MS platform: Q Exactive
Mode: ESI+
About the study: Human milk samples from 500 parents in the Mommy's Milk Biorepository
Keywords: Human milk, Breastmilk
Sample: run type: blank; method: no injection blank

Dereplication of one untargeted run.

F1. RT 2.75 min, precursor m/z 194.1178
58.0656, 14% <C3H8N+ (loss of C8H8O2)>
59.0497, 8% <C3H7O+ (loss of C8H9NO)>
81.0339, 8% <C5H5O+ (loss of C6H11NO)>
89.0598, 15%
95.0855, 8% <C7H11+ (loss of C4H5NO2)>
98.0602, 20% <C5H8NO+ (loss of C6H8O)>
107.0856, 8% <C8H11+ (loss of C3H5NO2)>
135.0440, 37% <C8H7O2+ (loss of C3H9N)>
135.1168, 16% <C10H15+ (loss of CHNO2)>
176.0708, 14%
176.1073, 7% <C11H14NO+ (loss of H2O)>
177.0549, 7%
178.0867, 7% <C10H12NO2+ (loss of CH4)>
194.1177, 100% <precursor>
Result: The ion is C11H16NO2+.

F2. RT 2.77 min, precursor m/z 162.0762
55.0548, 19% <C4H7+ (loss of C2H5NO4)>
57.0704, 41% <C4H9+ (loss of C2H3NO4)>
61.0289, 32% <C2H5O2+ (loss of C4H7NO2)>
69.0339, 39% <C4H5O+ (loss of C2H7NO3)>
73.0287, 35% <C3H5O2+ (loss of C3H7NO2)>
74.0603, 15% <C3H8NO+ (loss of C3H4O3)>
84.9598, 33%
85.0286, 36% <C4H5O2+ (loss of C2H7NO2)>
89.0599, 39% <C4H9O2+ (loss of C2H3NO2)>
99.0442, 18% <C5H7O2+ (loss of CH5NO2)>
116.0707, 100% <C5H10NO2+ (loss of CH2O2)>
117.0546, 36% <C5H9O3+ (loss of CH3NO)>
134.0811, 17% <C5H12NO3+ (loss of CO)>
162.0757, 24% <precursor>
Result: The ion is C6H12NO4+.

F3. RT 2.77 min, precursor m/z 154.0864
58.0657, 17% <C3H8N+ (loss of C5H4O2)>
67.0547, 13% <C5H7+ (loss of C3H5NO2)>
80.0497, 29% <C5H6N+ (loss of C3H6O2)>
81.0337, 26% <C5H5O+ (loss of C3H7NO)>
81.0702, 18% <C6H9+ (loss of C2H3NO2)>
108.0445, 100% <C6H6NO+ (loss of C2H6O)>
109.0285, 15% <C6H5O2+ (loss of C2H7N)>
109.1013, 20%
111.0441, 14% <C6H7O2+ (loss of C2H5N)>
125.0711, 27%
126.0551, 93% <C6H8NO2+ (loss of C2H4)>
127.1231, 20%
136.0759, 23% <C8H10NO+ (loss of H2O)>
154.0863, 58% <precursor>
Result: The ion is C8H12NO2+.

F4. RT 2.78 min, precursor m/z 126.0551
56.9653, 1%
80.0497, 8% <C5H6N+ (loss of CH2O2)>
81.0337, 8% <C5H5O+ (loss of CH3NO)>
84.0446, 2% <C4H6NO+ (loss of C2H2O)>
84.9599, 24%
98.0601, 2% <C5H8NO+ (loss of CO)>
102.9703, 3%
107.0605, 2%
108.0444, 40% <C6H6NO+ (loss of H2O)>
109.0285, 8% <C6H5O2+ (loss of NH3)>
109.0478, 3%
126.0550, 100% <precursor>
Result: C6H8NO2+; most likely C6H7NO2 as [M+H]+. No structure assigned. Likely class: Phenols.
Candidates for C6H7NO2 [M+H]+, with the chance of each: 4-aminobenzene-1,3-diol, Nc1ccc(O)cc1O, p=0.06; 4-Aminocatechol, Nc1ccc(O)c(O)c1, p=0.06; 3-aminobenzene-1,2-diol, Nc1cccc(O)c1O, p=0.06; 2-aminobenzene-1,3-diol, Nc1c(O)cccc1O, p=0.05; aminohydroquinone, Nc1cc(O)ccc1O, p=0.04; something else, p=0.73

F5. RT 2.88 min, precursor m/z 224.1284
58.0656, 14% <C3H8N+ (loss of C9H10O3)>
81.0339, 11% <C5H5O+ (loss of C7H13NO2)>
85.0285, 9% <C4H5O2+ (loss of C8H13NO)>
93.0701, 36% <C7H9+ (loss of C5H9NO3)>
113.9638, 13%
121.0649, 23% <C8H9O+ (loss of C4H9NO2)>
127.0389, 10% <C6H7O3+ (loss of C6H11N)>
141.9587, 16%
149.0236, 11%
159.9695, 9%
165.0547, 28% <C9H9O3+ (loss of C3H9N)>
178.0861, 12% <C10H12NO2+ (loss of C2H6O)>
206.0813, 14%
224.1283, 100% <precursor>
Result: The ion is C12H18NO3+.

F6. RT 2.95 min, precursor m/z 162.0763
61.0289, 26% <C2H5O2+ (loss of C4H7NO2)>
69.0339, 19% <C4H5O+ (loss of C2H7NO3)>
72.0447, 11% <C3H6NO+ (loss of C3H6O3)>
73.0288, 34% <C3H5O2+ (loss of C3H7NO2)>
74.0604, 10% <C3H8NO+ (loss of C3H4O3)>
84.9599, 26%
85.0286, 25% <C4H5O2+ (loss of C2H7NO2)>
97.0285, 11% <C5H5O2+ (loss of CH7NO2)>
99.0442, 17% <C5H7O2+ (loss of CH5NO2)>
116.0707, 100% <C5H10NO2+ (loss of CH2O2)>
117.0547, 27% <C5H9O3+ (loss of CH3NO)>
134.0811, 12% <C5H12NO3+ (loss of CO)>
145.0760, 11%
162.0761, 23% <precursor>
Result: The ion is C6H12NO4+.

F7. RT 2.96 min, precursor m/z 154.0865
58.0657, 15% <C3H8N+ (loss of C5H4O2)>
80.0497, 25% <C5H6N+ (loss of C3H6O2)>
81.0337, 22% <C5H5O+ (loss of C3H7NO)>
81.0701, 13% <C6H9+ (loss of C2H3NO2)>
95.0856, 14% <C7H11+ (loss of CHNO2)>
108.0445, 100% <C6H6NO+ (loss of C2H6O)>
108.0810, 17% <C7H10N+ (loss of CH2O2)>
109.1012, 15%
113.9640, 11%
125.0711, 27%
126.0551, 95% <C6H8NO2+ (loss of C2H4)>
127.1231, 19%
136.0758, 29% <C8H10NO+ (loss of H2O)>
154.0864, 46% <precursor>
Result: The ion is C8H12NO2+.

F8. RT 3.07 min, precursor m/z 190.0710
73.0288, 94% <C3H5O2+ (loss of C4H7NO3)>
81.0338, 30% <C5H5O+ (loss of C2H7NO4)>
84.0446, 11% <C4H6NO+ (loss of C3H6O4)>
94.0652, 21% <C6H8N+ (loss of CH4O5)>
96.0444, 12% <C5H6NO+ (loss of C2H6O4)>
97.0286, 10% <C5H5O2+ (loss of C2H7NO3)>
98.0601, 20% <C5H8NO+ (loss of C2H4O4)>
105.9630, 11%
108.0444, 32% <C6H6NO+ (loss of CH6O4)>
116.0708, 61% <C5H10NO2+ (loss of C2H2O3)>
126.0551, 17% <C6H8NO2+ (loss of CH2O2 + H2O)>
128.0193, 24%
162.0763, 100% <C6H12NO4+ (loss of CO)>
164.0707, 10%
Result: C7H12NO5+; most likely C7H11NO5 as [M+H]+. No structure assigned.

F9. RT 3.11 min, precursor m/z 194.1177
58.0657, 13% <C3H8N+ (loss of C8H8O2)>
89.0598, 17%
95.0493, 8% <C6H7O+ (loss of C5H9NO)>
98.0601, 18% <C5H8NO+ (loss of C6H8O)>
107.0856, 8% <C8H11+ (loss of C3H5NO2)>
121.1013, 8% <C9H13+ (loss of C2H3NO2)>
126.0550, 8% <C6H8NO2+ (loss of C5H8)>
130.0169, 8%
135.0442, 43% <C8H7O2+ (loss of C3H9N)>
148.0758, 11% <C9H10NO+ (loss of C2H6O)>
149.0598, 9% <C9H9O2+ (loss of C2H7N)>
149.0961, 9% <C10H13O+ (loss of CH3NO)>
176.0708, 10%
194.1177, 100% <precursor>
Result: The ion is C11H16NO2+.

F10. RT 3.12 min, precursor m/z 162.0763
61.0289, 23% <C2H5O2+ (loss of C4H7NO2)>
69.0339, 22% <C4H5O+ (loss of C2H7NO3)>
72.0447, 11% <C3H6NO+ (loss of C3H6O3)>
73.0288, 28% <C3H5O2+ (loss of C3H7NO2)>
84.9599, 15%
85.0286, 29% <C4H5O2+ (loss of C2H7NO2)>
88.0758, 8% <C4H10NO+ (loss of C2H2O3)>
91.0391, 12% <C3H7O3+ (loss of C3H5NO)>
99.0441, 12% <C5H7O2+ (loss of CH5NO2)>
116.0707, 100% <C5H10NO2+ (loss of CH2O2)>
117.0547, 19% <C5H9O3+ (loss of CH3NO)>
134.0812, 16% <C5H12NO3+ (loss of CO)>
144.0656, 17% <C6H10NO3+ (loss of H2O)>
162.0760, 31% <precursor>
Result: The ion is C6H12NO4+.

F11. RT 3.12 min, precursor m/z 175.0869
59.0497, 7% <C3H7O+ (loss of C7H4N2)>
68.0499, 17% <C4H6N+ (loss of C6H5NO)>
80.0498, 74% <C5H6N+ (loss of C5H5NO)>
81.0338, 20% <C5H5O+ (loss of C5H6N2)>
108.0444, 23% <C6H6NO+ (loss of C4H5N)>
125.0026, 7%
126.0550, 13%
128.9509, 7%
134.0600, 7% <C8H8NO+ (loss of C2H3N)>
148.0759, 24% <C9H10NO+ (loss of HCN)>
149.0235, 11%
157.0762, 11% <C10H9N2+ (loss of H2O)>
158.0028, 7%
175.0868, 100% <precursor>
Result: The ion is C10H11N2O+.

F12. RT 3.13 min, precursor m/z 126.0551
80.0497, 8% <C5H6N+ (loss of CH2O2)>
81.0337, 7% <C5H5O+ (loss of CH3NO)>
84.0446, 2% <C4H6NO+ (loss of C2H2O)>
84.9599, 21%
98.0602, 1%
102.9704, 3%
107.0605, 2%
108.0445, 42% <C6H6NO+ (loss of H2O)>
109.0285, 7% <C6H5O2+ (loss of NH3)>
109.0479, 3%
126.0551, 100% <precursor>
Result: The ion is C6H8NO2+. Likely class: Phenols. May be an in-source fragment of F8.
